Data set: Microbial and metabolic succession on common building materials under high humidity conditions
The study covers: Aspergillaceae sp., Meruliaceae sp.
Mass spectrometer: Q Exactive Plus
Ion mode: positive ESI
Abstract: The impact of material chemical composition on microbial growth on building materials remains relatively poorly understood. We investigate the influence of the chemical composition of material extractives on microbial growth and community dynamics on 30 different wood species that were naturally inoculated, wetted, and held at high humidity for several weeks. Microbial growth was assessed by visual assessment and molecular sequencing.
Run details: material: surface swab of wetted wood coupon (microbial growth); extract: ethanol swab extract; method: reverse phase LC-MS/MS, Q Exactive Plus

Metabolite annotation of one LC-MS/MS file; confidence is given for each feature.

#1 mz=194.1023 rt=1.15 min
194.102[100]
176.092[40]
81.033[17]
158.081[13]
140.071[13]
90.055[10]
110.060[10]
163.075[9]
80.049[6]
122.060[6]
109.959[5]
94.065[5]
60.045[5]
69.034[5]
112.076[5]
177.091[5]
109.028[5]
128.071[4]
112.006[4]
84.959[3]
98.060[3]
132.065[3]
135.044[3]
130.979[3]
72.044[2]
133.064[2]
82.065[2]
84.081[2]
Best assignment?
Likely formula C7H15NO5 ([M+H]+, ion C7H16NO5+).
Peaks:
60.045 = C2H6NO+
69.034 = C4H5O+
72.044 = C3H6NO+
80.049 = C5H6N+
81.033 = C5H5O+
82.065 = C5H8N+
84.081 = C5H10N+
90.055 = C3H8NO2+
94.065 = C6H8N+
98.060 = C5H8NO+ loss of C2H8O4
109.028 = C6H5O2+ loss of CH11NO3
110.060 = C6H8NO+ loss of CH8O4
112.076 = C6H10NO+ loss of CH6O4
122.060 = C7H8NO+ loss of H8O4
128.071 = C6H10NO2+ loss of CH6O3
132.065 = C5H10NO3+ loss of C2H6O2
140.071 = C7H10NO2+ loss of 3 H2O
158.081 = C7H12NO3+ loss of 2 H2O
176.092 = C7H14NO4+ loss of H2O
194.102 = C7H16NO5+ precursor
Ranked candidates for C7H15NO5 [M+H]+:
0.15 beta-Homomannojirimycin, OCC1NC(CO)C(O)C(O)C1O
0.05 2-[(1S)-1,2-dihydroxyethyl]piperidine-3,4,5-triol, OCC(O)C1NCC(O)C(O)C1O
0.04 OCC(O)C1NC(CO)C(O)C1O
0.76 none of these

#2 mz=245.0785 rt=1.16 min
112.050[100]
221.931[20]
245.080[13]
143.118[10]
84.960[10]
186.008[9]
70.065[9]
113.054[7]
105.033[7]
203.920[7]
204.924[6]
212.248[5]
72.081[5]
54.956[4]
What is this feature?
Ion formula C12H14NaO4+; adduct and structure open. Class: Benzene and substituted derivatives. This ion alone may not settle the call.
Peaks:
105.033 = C7H5O+
245.080 = C12H14NaO4+ precursor

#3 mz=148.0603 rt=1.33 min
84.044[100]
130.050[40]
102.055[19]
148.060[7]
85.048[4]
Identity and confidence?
Level 2: glutamic acid | C5H9NO4 | [M+H]+ | C(N)(CCC(=O)O)C(=O)O. Belongs to Organic acids and derivatives > Carboxylic acids and derivatives.
Peaks:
84.044 = C4H6NO+ loss of CH2O2 + H2O
102.055 = C4H8NO2+ loss of CH2O2
130.050 = C5H8NO3+ loss of H2O
148.060 = C5H10NO4+ precursor

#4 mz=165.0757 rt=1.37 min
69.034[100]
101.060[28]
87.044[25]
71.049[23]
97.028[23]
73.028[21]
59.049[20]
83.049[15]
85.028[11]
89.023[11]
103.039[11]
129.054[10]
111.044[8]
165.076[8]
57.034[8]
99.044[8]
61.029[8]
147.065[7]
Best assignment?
Ion formula C6H13O5+; adduct and structure open.
Peaks:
57.034 = C3H5O+
59.049 = C3H7O+
61.029 = C2H5O2+
69.034 = C4H5O+ loss of C2H8O4
71.049 = C4H7O+ loss of C2H6O4
73.028 = C3H5O2+ loss of C3H8O3
83.049 = C5H7O+ loss of CH6O4
85.028 = C4H5O2+ loss of C2H8O3
87.044 = C4H7O2+ loss of C2H6O3
89.023 = C3H5O3+ loss of C3H8O2
97.028 = C5H5O2+ loss of CH8O3
99.044 = C5H7O2+ loss of CH6O3
101.060 = C5H9O2+ loss of CH2O2 + H2O
103.039 = C4H7O3+ loss of C2H6O2
111.044 = C6H7O2+ loss of 3 H2O
129.054 = C6H9O3+ loss of 2 H2O
147.065 = C6H11O4+ loss of H2O
165.076 = C6H13O5+ precursor

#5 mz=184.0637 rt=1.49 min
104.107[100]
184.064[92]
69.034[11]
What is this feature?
Ion formula C5H14NO4S+; adduct and structure open. Class: Organic sulfuric acids and derivatives.
Peaks:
69.034 = C4H5O+
104.107 = C5H14NO+ loss of SO3
184.064 = C5H14NO4S+ precursor

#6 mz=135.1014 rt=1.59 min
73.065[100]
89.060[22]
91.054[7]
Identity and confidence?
Ion formula C6H15O3+; adduct and structure open. Class: Organooxygen compounds. May be an in-source fragment.
Peaks:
73.065 = C4H9O+ loss of C2H6O2
89.060 = C4H9O2+ loss of C2H6O

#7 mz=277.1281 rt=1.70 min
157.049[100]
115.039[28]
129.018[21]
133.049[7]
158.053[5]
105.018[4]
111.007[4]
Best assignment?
Putatively Triethyl citrate (C12H20O7, [M+H]+): CCOC(=O)CC(O)(CC(=O)OCC)C(=O)OCC. Compound class: Carboxylic acids and derivatives.
Peaks:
105.018 = C3H5O4+
111.007 = C5H3O3+
115.039 = C5H7O3+
129.018 = C5H5O4+
133.049 = C5H9O4+
157.049 = C7H9O4+

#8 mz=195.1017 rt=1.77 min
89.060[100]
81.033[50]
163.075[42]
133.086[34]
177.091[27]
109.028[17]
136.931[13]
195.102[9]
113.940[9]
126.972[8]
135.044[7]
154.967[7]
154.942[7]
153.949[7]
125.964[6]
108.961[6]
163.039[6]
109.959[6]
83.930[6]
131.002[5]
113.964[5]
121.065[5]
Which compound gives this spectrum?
Likely formula C11H14O3 ([M+H]+, ion C11H15O3+).
Peaks:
81.033 = C5H5O+
109.028 = C6H5O2+ loss of C5H10O
121.065 = C8H9O+ loss of C3H6O2
135.044 = C8H7O2+ loss of C3H8O
163.075 = C10H11O2+ loss of CH4O
177.091 = C11H13O2+ loss of H2O
195.102 = C11H15O3+ precursor

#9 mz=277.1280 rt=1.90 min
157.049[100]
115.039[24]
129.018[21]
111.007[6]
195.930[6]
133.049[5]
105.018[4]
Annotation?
Triethyl citrate, C12H20O7, [M+H]+, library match (level 2). SMILES O=C(CC(O)(CC(=O)OCC)C(=O)OCC)OCC. Compound class: Organic acids and derivatives / Carboxylic acids and derivatives.
Peaks:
105.018 = C3H5O4+
111.007 = C5H3O3+
115.039 = C5H7O3+
129.018 = C5H5O4+
133.049 = C5H9O4+
157.049 = C7H9O4+

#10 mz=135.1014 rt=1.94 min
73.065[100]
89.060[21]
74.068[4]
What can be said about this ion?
Ion formula C6H15O3+; adduct and structure open. Class: Organooxygen compounds.
Peaks:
73.065 = C4H9O+ loss of C2H6O2
89.060 = C4H9O2+ loss of C2H6O

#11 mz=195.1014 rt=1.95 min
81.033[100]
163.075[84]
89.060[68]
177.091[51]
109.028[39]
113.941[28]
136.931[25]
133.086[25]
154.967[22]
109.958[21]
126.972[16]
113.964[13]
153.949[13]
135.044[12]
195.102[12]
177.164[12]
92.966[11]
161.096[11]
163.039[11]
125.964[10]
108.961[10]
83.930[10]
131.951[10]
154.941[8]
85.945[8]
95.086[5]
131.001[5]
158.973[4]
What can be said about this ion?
Likely formula C11H14O3 ([M+H]+, ion C11H15O3+).
Peaks:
81.033 = C5H5O+
95.086 = C7H11+
109.028 = C6H5O2+ loss of C5H10O
135.044 = C8H7O2+ loss of C3H8O
163.075 = C10H11O2+ loss of CH4O
177.091 = C11H13O2+ loss of H2O
195.102 = C11H15O3+ precursor

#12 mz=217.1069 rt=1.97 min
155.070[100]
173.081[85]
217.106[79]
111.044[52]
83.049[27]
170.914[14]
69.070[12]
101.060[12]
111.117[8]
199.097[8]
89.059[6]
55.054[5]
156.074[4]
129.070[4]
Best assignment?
Ion formula C10H17O5+; adduct and structure open.
Peaks:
55.054 = C4H7+
69.070 = C5H9+
83.049 = C5H7O+
89.059 = C4H9O2+
101.060 = C5H9O2+
111.044 = C6H7O2+
111.117 = C8H15+
155.070 = C8H11O3+ loss of C2H6O2
173.081 = C8H13O4+ loss of C2H4O
199.097 = C10H15O4+ loss of H2O
217.106 = C10H17O5+ precursor

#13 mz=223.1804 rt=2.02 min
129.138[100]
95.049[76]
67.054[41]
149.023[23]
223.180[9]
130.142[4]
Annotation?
Likely formula C13H22N2O ([M+H]+, ion C13H23N2O+).
Peaks:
67.054 = C5H7+
95.049 = C6H7O+
129.138 = C7H17N2+ loss of C6H6O
223.180 = C13H23N2O+ precursor
Ranked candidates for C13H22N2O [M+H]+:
0.28 Nigragillin, CC=CC=CC(=O)N1CC(C)N(C)CC1C
0.10 1-(2,4,6-trimethylpiperazin-1-yl)hexa-2,4-dien-1-one, CC=CC=CC(=O)N1C(C)CN(C)CC1C
0.62 none of these

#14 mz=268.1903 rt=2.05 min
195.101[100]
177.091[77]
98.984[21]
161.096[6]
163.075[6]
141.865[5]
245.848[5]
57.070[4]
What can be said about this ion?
Ion formula C15H26NO3+; adduct and structure open.
Peaks:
57.070 = C4H9+
195.101 = C11H15O3+ loss of C4H11N

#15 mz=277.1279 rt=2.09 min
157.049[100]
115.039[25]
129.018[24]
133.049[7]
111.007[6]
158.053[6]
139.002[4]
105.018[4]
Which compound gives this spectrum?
Triethyl citrate, C12H20O7, [M+H]+, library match (level 2). SMILES CCOC(=O)CC(O)(CC(=O)OCC)C(=O)OCC. (Carboxylic acids and derivatives).
Peaks:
105.018 = C3H5O4+
111.007 = C5H3O3+
115.039 = C5H7O3+
129.018 = C5H5O4+
133.049 = C5H9O4+
157.049 = C7H9O4+

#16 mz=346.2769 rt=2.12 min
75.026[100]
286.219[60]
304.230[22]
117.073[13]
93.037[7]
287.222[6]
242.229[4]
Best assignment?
Level 4: C19H39NO2S | [M+H]+.
Peaks:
75.026 = C3H7S+
93.037 = C3H9OS+
117.073 = C6H13S+
286.219 = C16H32NOS+ loss of C3H8O
304.230 = C16H34NO2S+ loss of C3H6

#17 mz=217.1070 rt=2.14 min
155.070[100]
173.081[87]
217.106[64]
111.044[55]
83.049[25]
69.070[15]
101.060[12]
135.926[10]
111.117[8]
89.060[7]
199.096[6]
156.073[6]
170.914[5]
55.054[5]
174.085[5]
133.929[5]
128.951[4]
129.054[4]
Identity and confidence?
Ion formula C10H17O5+; adduct and structure open.
Peaks:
55.054 = C4H7+
69.070 = C5H9+
83.049 = C5H7O+
89.060 = C4H9O2+
101.060 = C5H9O2+
111.044 = C6H7O2+
111.117 = C8H15+
129.054 = C6H9O3+ loss of C4H8O2
155.070 = C8H11O3+ loss of C2H6O2
173.081 = C8H13O4+ loss of C2H4O
199.096 = C10H15O4+ loss of H2O
217.106 = C10H17O5+ precursor

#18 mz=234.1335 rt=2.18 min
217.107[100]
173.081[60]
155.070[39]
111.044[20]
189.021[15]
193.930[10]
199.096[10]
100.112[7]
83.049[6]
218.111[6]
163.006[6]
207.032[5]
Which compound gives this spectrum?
Ion formula C10H20NO5+; adduct and structure open.
Peaks:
83.049 = C5H7O+
111.044 = C6H7O2+
155.070 = C8H11O3+ loss of C2H9NO2
173.081 = C8H13O4+ loss of C2H7NO
199.096 = C10H15O4+ loss of H2O + NH3
217.107 = C10H17O5+ loss of NH3

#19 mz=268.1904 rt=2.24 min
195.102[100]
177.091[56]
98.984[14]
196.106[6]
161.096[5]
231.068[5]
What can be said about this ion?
Ion formula C15H26NO3+; adduct and structure open.
Peaks:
195.102 = C11H15O3+ loss of C4H11N

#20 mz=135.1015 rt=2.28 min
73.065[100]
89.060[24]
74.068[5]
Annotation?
Ion formula C6H15O3+; adduct and structure open. Class: Organooxygen compounds.
Peaks:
73.065 = C4H9O+ loss of C2H6O2
89.060 = C4H9O2+ loss of C2H6O

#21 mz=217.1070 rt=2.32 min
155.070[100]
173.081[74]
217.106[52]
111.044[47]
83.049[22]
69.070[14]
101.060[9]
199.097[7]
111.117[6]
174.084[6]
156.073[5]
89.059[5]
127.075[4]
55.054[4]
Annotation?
Ion formula C10H17O5+; adduct and structure open.
Peaks:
55.054 = C4H7+
69.070 = C5H9+
83.049 = C5H7O+
89.059 = C4H9O2+
101.060 = C5H9O2+
111.044 = C6H7O2+
111.117 = C8H15+
127.075 = C7H11O2+ loss of C3H6O3
155.070 = C8H11O3+ loss of C2H6O2
173.081 = C8H13O4+ loss of C2H4O
199.097 = C10H15O4+ loss of H2O
217.106 = C10H17O5+ precursor

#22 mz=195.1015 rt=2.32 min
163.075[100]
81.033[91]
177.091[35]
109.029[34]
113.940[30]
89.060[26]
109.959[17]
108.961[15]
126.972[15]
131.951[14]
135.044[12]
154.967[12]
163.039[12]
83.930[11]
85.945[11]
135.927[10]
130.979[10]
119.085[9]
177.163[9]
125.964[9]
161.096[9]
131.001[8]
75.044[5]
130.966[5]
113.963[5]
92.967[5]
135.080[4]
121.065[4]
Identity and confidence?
Likely formula C11H14O3 ([M+H]+, ion C11H15O3+).
Peaks:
75.044 = C3H7O2+
81.033 = C5H5O+
109.029 = C6H5O2+ loss of C5H10O
119.085 = C9H11+ loss of C2H4O3
121.065 = C8H9O+ loss of C3H6O2
135.044 = C8H7O2+ loss of C3H8O
135.080 = C9H11O+ loss of C2H4O2
163.075 = C10H11O2+ loss of CH4O
177.091 = C11H13O2+ loss of H2O
